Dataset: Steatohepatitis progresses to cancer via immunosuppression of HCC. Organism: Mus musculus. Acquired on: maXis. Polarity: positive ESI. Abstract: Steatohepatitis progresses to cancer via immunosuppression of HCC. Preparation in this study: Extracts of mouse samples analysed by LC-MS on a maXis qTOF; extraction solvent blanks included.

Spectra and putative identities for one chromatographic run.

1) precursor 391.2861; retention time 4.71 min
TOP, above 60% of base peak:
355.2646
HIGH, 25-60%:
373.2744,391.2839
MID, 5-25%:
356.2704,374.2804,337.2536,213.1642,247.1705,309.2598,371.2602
Composition C24H39O4+; not identified further. Class: Steroids and steroid derivatives. Estimated probability 1.00.
Annotated peaks: 391.2839 C24H39O4+ (precursor); 373.2744 C24H37O3+ (H2O lost); 355.2646 C24H35O2+ (2 H2O lost); 337.2536 C24H33O+ (3 H2O lost); 309.2598 C23H33+ (CH6O4 lost); 247.1705 C16H23O2+; 213.1642 C16H21+

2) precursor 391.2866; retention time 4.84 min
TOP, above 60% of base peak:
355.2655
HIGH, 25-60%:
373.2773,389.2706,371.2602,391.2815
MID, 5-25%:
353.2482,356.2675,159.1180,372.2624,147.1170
Composition C24H39O4+; not identified further. Class: Steroids and steroid derivatives. Estimated probability 1.00.
Annotated peaks: 391.2815 C24H39O4+ (precursor); 373.2773 C24H37O3+ (H2O lost); 355.2655 C24H35O2+ (2 H2O lost); 159.1180 C12H15+; 147.1170 C11H15+

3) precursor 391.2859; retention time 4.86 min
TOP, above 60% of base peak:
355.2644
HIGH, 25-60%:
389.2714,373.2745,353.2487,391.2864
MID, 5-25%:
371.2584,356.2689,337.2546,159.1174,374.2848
Composition C24H39O4+; not identified further. Estimated probability 1.00.
Annotated peaks: 391.2864 C24H39O4+ (precursor); 374.2848 C24H38O3+•; 373.2745 C24H37O3+ (H2O lost); 355.2644 C24H35O2+ (2 H2O lost); 337.2546 C24H33O+ (3 H2O lost); 159.1174 C12H15+

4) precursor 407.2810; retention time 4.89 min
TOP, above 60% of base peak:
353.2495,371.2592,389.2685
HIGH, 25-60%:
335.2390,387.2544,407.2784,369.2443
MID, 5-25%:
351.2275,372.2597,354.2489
Composition C24H39O5+; not identified further. Class: Steroids and steroid derivatives. Estimated probability 1.00.
Annotated peaks: 407.2784 C24H39O5+ (precursor); 389.2685 C24H37O4+ (H2O lost); 371.2592 C24H35O3+ (2 H2O lost); 353.2495 C24H33O2+ (3 H2O lost); 335.2390 C24H31O+ (H8O4 lost)

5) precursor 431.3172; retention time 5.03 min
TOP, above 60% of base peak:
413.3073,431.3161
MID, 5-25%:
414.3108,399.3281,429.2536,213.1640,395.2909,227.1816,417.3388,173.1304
Composition C27H43O4+; not identified further. Estimated probability 1.00.
Annotated peaks: 431.3161 C27H43O4+ (precursor); 413.3073 C27H41O3+ (H2O lost); 227.1816 C17H23+; 213.1640 C16H21+

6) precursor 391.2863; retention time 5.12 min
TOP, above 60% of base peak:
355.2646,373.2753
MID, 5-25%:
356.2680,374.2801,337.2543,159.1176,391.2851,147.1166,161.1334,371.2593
Composition C24H39O4+; not identified further. Estimated probability 1.00.
Annotated peaks: 391.2851 C24H39O4+ (precursor); 373.2753 C24H37O3+ (H2O lost); 355.2646 C24H35O2+ (2 H2O lost); 337.2543 C24H33O+ (3 H2O lost); 161.1334 C12H17+; 159.1176 C12H15+; 147.1166 C11H15+

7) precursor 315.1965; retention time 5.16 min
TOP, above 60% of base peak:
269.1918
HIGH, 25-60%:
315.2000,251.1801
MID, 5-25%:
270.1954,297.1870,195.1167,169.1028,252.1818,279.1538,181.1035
Composition C20H27O3+; not identified further. Estimated probability 1.00.
Annotated peaks: 297.1870 C20H25O2+ (H2O lost); 269.1918 C19H25O+ (CH2O2 lost); 251.1801 C19H23+ (CH2O2 + H2O lost); 195.1167 C15H15+; 169.1028 C13H13+

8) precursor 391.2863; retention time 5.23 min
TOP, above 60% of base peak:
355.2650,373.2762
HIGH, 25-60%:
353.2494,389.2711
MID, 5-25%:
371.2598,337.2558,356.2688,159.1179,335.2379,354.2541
Composition C24H39O4+; not identified further. Class: Steroids and steroid derivatives. Estimated probability 1.00.
Annotated peaks: 373.2762 C24H37O3+ (H2O lost); 355.2650 C24H35O2+ (2 H2O lost); 337.2558 C24H33O+ (3 H2O lost); 159.1179 C12H15+

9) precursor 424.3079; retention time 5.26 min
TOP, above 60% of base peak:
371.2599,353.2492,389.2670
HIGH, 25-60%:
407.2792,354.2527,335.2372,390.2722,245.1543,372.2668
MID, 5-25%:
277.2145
Composition C24H42NO5+; not identified further. Class: Steroids and steroid derivatives. Estimated probability 1.00.
Annotated peaks: 407.2792 C24H39O5+ (NH3 lost); 389.2670 C24H37O4+ (H2O + NH3 lost); 372.2668 C24H36O3+•; 371.2599 C24H35O3+ (2 H2O + NH3 lost); 353.2492 C24H33O2+ (H9NO3 lost); 335.2372 C24H31O+ (H11NO4 lost)

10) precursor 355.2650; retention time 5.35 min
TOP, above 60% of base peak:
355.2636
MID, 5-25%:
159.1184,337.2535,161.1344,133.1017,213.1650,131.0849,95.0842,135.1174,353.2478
Composition C24H35O2+; not identified further. Possibly formed in the source. Estimated probability 0.99.
Annotated peaks: 355.2636 C24H35O2+ (precursor); 337.2535 C24H33O+ (H2O lost); 213.1650 C16H21+; 159.1184 C12H15+; 135.1174 C10H15+; 133.1017 C10H13+; 131.0849 C10H11+

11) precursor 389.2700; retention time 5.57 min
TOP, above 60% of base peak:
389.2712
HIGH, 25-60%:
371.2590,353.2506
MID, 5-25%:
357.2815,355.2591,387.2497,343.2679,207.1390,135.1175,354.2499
Composition C24H37O4+; not identified further. Class: Steroids and steroid derivatives. Estimated probability 0.99.
Annotated peaks: 389.2712 C24H37O4+ (precursor); 371.2590 C24H35O3+ (H2O lost); 353.2506 C24H33O2+ (2 H2O lost); 207.1390 C13H19O2+; 135.1175 C10H15+

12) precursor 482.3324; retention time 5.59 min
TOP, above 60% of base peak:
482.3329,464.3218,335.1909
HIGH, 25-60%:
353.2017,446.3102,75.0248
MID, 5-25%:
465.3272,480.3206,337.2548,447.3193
Likely formula C27H47NO4S ([M+H]+, ion C27H48NO4S+). Class: Steroids and steroid derivatives. Estimated probability 0.94.
Annotated peaks: 482.3329 C27H48NO4S+ (precursor); 464.3218 C27H46NO3S+ (H2O lost); 447.3193 C27H45NO2S+•; 446.3102 C27H44NO2S+ (2 H2O lost); 353.2017 C19H31NO3S+•; 335.1909 C19H29NO2S+•
Structure candidates for C27H47NO4S [M+H]+, most likely first: CSCCNC(=O)CCC(C)C1CCC2C3C(O)C(O)C4CC(O)CCC4(C)C3CCC12C 0.26; CSCCNC(=O)CCC(C)C1CCC2C3C(O)CC4CC(O)CCC4(C)C3CC(O)C12C 0.11; CSCCNC1CCC2(C)C(C1)CC(O)C1C2CC(O)C2(C)C(C(C)CCC(=O)O)CCC12 0.07; none of these 0.56

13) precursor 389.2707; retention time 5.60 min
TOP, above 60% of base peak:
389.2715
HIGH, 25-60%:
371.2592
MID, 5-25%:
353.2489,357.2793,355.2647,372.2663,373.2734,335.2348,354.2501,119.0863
Composition C24H37O4+; not identified further. Estimated probability 0.98.
Annotated peaks: 389.2715 C24H37O4+ (precursor); 372.2663 C24H36O3+•; 371.2592 C24H35O3+ (H2O lost); 353.2489 C24H33O2+ (2 H2O lost); 119.0863 C9H11+
Structure candidates for C24H36O4 [M+H]+, most likely first: 3,6-Diketocholanic acid, CC(CCC(=O)O)C1CCC2C3CC(=O)C4CC(=O)CCC4(C)C3CCC12C 0.23; 3,11-Dioxo-5beta-cholan-24-oic Acid, CC(CCC(=O)O)C1CCC2C3CCC4CC(=O)CCC4(C)C3C(=O)CC12C 0.04; 3,12-Diketocholanic acid, CC(CCC(=O)O)C1CCC2C3CCC4CC(=O)CCC4(C)C3CC(=O)C12C 0.03; none of these 0.70

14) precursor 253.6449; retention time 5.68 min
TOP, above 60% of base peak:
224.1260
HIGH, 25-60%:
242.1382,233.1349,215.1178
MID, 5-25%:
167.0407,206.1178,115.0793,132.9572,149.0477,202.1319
No confident match or formula.

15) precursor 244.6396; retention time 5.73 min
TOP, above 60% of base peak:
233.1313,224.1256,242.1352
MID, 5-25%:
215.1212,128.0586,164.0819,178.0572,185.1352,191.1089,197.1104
Unknown.

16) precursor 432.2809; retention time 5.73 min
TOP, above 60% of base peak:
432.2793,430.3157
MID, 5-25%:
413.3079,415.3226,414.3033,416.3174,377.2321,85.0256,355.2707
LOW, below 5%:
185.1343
Not annotated.

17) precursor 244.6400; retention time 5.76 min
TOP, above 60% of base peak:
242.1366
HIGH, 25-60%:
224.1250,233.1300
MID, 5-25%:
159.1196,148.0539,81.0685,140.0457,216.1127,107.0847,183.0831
Unknown.

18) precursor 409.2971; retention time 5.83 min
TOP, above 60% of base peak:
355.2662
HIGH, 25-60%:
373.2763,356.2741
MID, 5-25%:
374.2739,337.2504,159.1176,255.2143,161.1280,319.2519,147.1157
Composition C24H41O5+; not identified further. Class: Steroids and steroid derivatives. Estimated probability 0.99.
Annotated peaks: 373.2763 C24H37O3+ (2 H2O lost); 356.2741 C24H36O2+•; 355.2662 C24H35O2+ (3 H2O lost); 159.1176 C12H15+
Structure candidates for C24H40O5 [M+H]+, most likely first: Muricholic acid, CC(CCC(=O)O)C1CCC2C3C(O)C(O)C4CC(O)CCC4(C)C3CCC12C 0.07; 1,3,12-Trihydroxycholan-24-oic acid, CC(CCC(=O)O)C1CCC2C3CCC4CC(O)CC(O)C4(C)C3CC(O)C12C 0.04; none of these 0.89

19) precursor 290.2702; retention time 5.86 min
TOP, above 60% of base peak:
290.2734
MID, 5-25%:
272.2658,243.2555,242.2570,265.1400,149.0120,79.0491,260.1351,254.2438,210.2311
No annotation.

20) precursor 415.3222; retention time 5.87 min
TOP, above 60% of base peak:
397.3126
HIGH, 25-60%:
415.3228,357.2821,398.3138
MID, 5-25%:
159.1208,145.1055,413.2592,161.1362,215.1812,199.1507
Composition C27H43O3+; not identified further. Estimated probability 1.00.
Annotated peaks: 415.3228 C27H43O3+ (precursor); 397.3126 C27H41O2+ (H2O lost); 357.2821 C24H37O2+ (C3H6O lost); 215.1812 C16H23+

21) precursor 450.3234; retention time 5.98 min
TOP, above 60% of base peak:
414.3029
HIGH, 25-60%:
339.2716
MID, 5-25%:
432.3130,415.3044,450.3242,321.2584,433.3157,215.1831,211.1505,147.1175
C26H43NO5, [M+H]+: Glycoursodeoxycholic acid or an isomer (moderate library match). CC(CCC(O)=NCC(=O)O)C1CCC2C3C(O)CC4CC(O)CCC4(C)C3CCC12C.
Annotated peaks: 450.3242 C26H44NO5+ (precursor); 432.3130 C26H42NO4+ (H2O lost); 414.3029 C26H40NO3+ (2 H2O lost); 339.2716 C24H35O+; 321.2584 C24H33+; 147.1175 C11H15+

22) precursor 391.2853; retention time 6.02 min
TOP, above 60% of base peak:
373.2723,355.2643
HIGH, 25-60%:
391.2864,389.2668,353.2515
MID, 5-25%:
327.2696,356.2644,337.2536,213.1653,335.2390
Composition C24H39O4+; not identified further. Class: Steroids and steroid derivatives. Estimated probability 1.00.
Annotated peaks: 391.2864 C24H39O4+ (precursor); 373.2723 C24H37O3+ (H2O lost); 355.2643 C24H35O2+ (2 H2O lost); 337.2536 C24H33O+ (3 H2O lost); 327.2696 C23H35O+ (CH2O2 + H2O lost); 213.1653 C16H21+

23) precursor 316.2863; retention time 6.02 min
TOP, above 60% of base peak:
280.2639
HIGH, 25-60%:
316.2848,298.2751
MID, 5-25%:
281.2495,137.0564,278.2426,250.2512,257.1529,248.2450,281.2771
Composition C18H38NO3+; not identified further. Estimated probability 0.92.
Annotated peaks: 316.2848 C18H38NO3+ (precursor); 298.2751 C18H36NO2+ (H2O lost); 281.2495 C18H33O2+ (H2O + NH3 lost); 280.2639 C18H34NO+ (2 H2O lost)

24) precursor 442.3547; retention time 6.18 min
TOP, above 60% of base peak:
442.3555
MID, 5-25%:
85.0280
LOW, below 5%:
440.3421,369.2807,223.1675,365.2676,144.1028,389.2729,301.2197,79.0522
[M+H]+ of CAR 18:1;O, C25H47NO5 (rule-based lipid annotation).
Annotated peaks: 442.3555 C25H48NO5+ (precursor); 365.2676 C22H37O4+ (C3H11NO lost); 144.1028 C7H14NO2+; 85.0280 C4H5O2+

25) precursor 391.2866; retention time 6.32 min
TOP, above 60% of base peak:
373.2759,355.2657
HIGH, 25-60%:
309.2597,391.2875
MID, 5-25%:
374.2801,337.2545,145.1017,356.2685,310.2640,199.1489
[M+H]+, C24H38O4, CC(CCC(=O)O)C1CCC2C3CCC4CC(O)CCC4(C)C3CC(=O)C12C, 12-Ketolithocholic acid [level 2]. (Lipids and lipid-like molecules / Steroids and steroid derivatives).
Annotated peaks: 391.2875 C24H39O4+ (precursor); 373.2759 C24H37O3+ (H2O lost); 355.2657 C24H35O2+ (2 H2O lost); 337.2545 C24H33O+ (3 H2O lost); 309.2597 C23H33+ (CH6O4 lost); 199.1489 C15H19+; 145.1017 C11H13+

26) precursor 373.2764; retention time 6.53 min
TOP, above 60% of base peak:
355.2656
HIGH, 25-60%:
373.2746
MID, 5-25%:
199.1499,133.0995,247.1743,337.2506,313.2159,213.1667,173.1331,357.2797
Composition C24H37O3+; not identified further. Class: Steroids and steroid derivatives. Estimated probability 0.91.
Annotated peaks: 373.2746 C24H37O3+ (precursor); 355.2656 C24H35O2+ (H2O lost); 313.2159 C21H29O2+ (C3H8O lost); 199.1499 C15H19+; 173.1331 C13H17+

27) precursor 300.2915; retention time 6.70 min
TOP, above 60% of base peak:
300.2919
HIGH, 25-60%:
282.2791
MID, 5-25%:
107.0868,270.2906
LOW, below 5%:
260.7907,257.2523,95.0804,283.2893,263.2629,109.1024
Composition C18H38NO2+; not identified further. Estimated probability 0.98.
Annotated peaks: 300.2919 C18H38NO2+ (precursor); 282.2791 C18H36NO+ (H2O lost); 109.1024 C8H13+; 107.0868 C8H11+

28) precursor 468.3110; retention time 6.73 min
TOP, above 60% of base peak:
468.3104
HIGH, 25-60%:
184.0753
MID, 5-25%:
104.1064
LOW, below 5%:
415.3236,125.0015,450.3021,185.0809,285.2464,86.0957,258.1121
Lipid: LPC 14:0 (C22H46NO7P, [M+H]+). Branching and the place of the chain on the backbone are not determined.
Annotated peaks: 468.3104 C22H47NO7P+ (precursor); 450.3021 C22H45NO6P+ (H2O lost); 258.1121 C8H21NO6P+; 184.0753 C12H10NO+; 104.1064 C5H14NO+; 86.0957 C5H12N+

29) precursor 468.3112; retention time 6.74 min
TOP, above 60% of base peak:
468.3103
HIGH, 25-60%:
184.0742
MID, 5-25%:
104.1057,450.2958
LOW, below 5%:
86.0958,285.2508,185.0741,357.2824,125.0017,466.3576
Tentative: LPC 14:0 (C22H46NO7P, [M+H]+).
Annotated peaks: 468.3103 C22H47NO7P+ (precursor); 450.2958 C22H45NO6P+ (H2O lost); 184.0742 C5H15NO4P+; 86.0958 C5H12N+

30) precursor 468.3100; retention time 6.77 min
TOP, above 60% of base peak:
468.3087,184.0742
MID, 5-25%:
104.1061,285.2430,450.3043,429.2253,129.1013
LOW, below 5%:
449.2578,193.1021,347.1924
LPC 14:0, C22H46NO7P, [M+H]+; lysophosphatidylcholine by its class-specific fragments. The spectrum gives chain length, not branching or attachment site.
Annotated peaks: 468.3087 C22H47NO7P+ (precursor); 285.2430 C17H33O3+; 193.1021 C15H13+; 184.0742 C5H15NO4P+; 104.1061 C5H14NO+

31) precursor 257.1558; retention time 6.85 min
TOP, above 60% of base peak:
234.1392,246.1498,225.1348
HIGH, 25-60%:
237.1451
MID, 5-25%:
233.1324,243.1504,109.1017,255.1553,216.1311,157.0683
No confident match or formula.

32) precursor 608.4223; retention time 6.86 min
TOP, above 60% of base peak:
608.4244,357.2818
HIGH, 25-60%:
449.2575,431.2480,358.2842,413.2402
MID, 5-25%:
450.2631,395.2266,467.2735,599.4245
Unassigned.

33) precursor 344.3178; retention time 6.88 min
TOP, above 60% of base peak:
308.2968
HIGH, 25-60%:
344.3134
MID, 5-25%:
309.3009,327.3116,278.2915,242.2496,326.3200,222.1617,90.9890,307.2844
Composition C20H42NO3+; not identified further. Estimated probability 0.97.
Annotated peaks: 344.3134 C20H42NO3+ (precursor); 308.2968 C20H38NO+ (2 H2O lost); 242.2496 C15H32NO+

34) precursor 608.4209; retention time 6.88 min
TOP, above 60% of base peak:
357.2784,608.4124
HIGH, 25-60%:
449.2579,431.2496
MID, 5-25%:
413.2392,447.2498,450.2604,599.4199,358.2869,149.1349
Unassigned.

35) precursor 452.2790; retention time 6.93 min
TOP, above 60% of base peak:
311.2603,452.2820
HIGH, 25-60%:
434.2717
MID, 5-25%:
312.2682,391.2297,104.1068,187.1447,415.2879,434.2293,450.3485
lysophosphatidylethanolamine; LPE 16:1; C21H42NO7P; [M+H]+.
Annotated peaks: 452.2820 C21H43NO7P+ (precursor); 311.2603 C19H35O3+

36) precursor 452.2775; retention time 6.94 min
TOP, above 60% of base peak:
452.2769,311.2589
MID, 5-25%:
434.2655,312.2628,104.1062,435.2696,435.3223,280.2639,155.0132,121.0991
Composition C21H43NO7P+; not identified further. Class: Glycerophospholipids. Estimated probability 0.97.
Annotated peaks: 452.2769 C21H43NO7P+ (precursor); 434.2655 C21H41NO6P+ (H2O lost); 311.2589 C19H35O3+; 280.2639 C18H34NO+; 104.1062 C5H14NO+

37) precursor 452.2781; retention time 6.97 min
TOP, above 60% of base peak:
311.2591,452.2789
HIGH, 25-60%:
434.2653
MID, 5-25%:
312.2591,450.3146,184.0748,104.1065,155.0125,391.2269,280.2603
Composition C21H43NO7P+; not identified further. Class: Glycerophospholipids. Estimated probability 0.97.
Annotated peaks: 452.2789 C21H43NO7P+ (precursor); 434.2653 C21H41NO6P+ (H2O lost); 391.2269 C19H36O6P+ (C2H7NO lost); 311.2591 C19H35O3+; 104.1065 C5H14NO+

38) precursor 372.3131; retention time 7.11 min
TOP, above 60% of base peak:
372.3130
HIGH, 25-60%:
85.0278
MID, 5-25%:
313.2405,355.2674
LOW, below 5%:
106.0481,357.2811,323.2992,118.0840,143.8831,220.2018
Composition C21H42NO4+; not identified further. Class: Fatty Acyls. Estimated probability 0.93.
Annotated peaks: 372.3130 C21H42NO4+ (precursor); 85.0278 C4H5O2+
